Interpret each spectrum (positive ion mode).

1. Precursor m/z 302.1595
60.081  4
62.060  5 C2H8NO+
81.070  6 C6H9+
85.029  23 C4H5O2+
102.091  100 C5H12NO+
113.059  16 C6H9O2+
123.117  34 C9H15+
141.054  4 C7H9O3+
159.066  4
177.910  4
189.953  4
197.080  5 C10H13O4+
302.159  25 C14H24NO6+ precursor
Which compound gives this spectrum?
The ion is C14H24NO6+. Class: Fatty Acyls. Observed at 0.6 min.

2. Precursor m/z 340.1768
60.081  7 C3H10N+
70.066  5 C4H8N+
84.081  4
85.029  100 C4H5O2+
86.097  5 C5H12N+
105.070  13 C8H9+
129.102  11
133.065  25 C9H9O+
151.076  5 C9H11O2+
161.060  3
235.097  6 C13H15O4+
281.048  3
340.177  31 C17H26NO6+ precursor
Identity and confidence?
The ion is C17H26NO6+. Class: Fatty Acyls. Observed at 2.5 min.

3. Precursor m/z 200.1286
72.081  6 C4H10N+
74.097  25 C4H12N+
95.086  6 C7H11+
96.081  16 C6H10N+
100.076  11 C5H10NO+
112.112  36 C7H14N+ (C3H4O3 lost)
136.113  7 C9H14N+ (CH2O2 + H2O lost)
154.123  100 C9H16NO+ (CH2O2 lost)
158.118  24 C8H16NO2+ (C2H2O lost)
200.128  43 C10H18NO3+ precursor
Annotation?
C10H18NO3+; most likely C10H17NO3 as [M+H]+. No structure assigned. Class: Carboxylic acids and derivatives. Observed at 3.3 min.
Candidates for C10H17NO3 [M+H]+, with the chance of each: CC(=O)CC(C)=NC(C(=O)O)C(C)C (in silico), p=15% | none of these, p=85%

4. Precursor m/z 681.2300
56.050  45 C3H6N+
61.011  13 C2H5S+
70.066  39 C4H8N+
72.081  16 C4H10N+
74.060  32 C3H8NO+
76.022  12 C2H6NS+
84.045  78 C4H6NO+
84.081  56 C5H10N+
86.097  100 C5H12N+
87.055  19 C3H7N2O+
102.055  40 C4H8NO2+
104.053  25 C4H10NS+
120.081  33 C8H10N+
129.102  57 C6H13N2O+
Annotation?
Level 4: C26H40N4O15S | [M+H]+. Observed at 4.3 min.

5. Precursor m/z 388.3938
58.066  32 C3H8N+
78.945  4
91.054  62 C7H7+
102.909  5
296.331  43 C20H42N+ (C7H8 lost)
317.385  6
388.394  100 C27H50N+ precursor
Annotation?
The ion is C27H50N+. Class: Benzene and substituted derivatives. Observed at 7.6 min.

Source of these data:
Organism or sample type: Mus musculus
Acquired on: Q Exactive
Sample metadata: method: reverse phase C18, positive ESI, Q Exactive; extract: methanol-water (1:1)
Project: ABX 3D Mouse Plates 1-16
Repository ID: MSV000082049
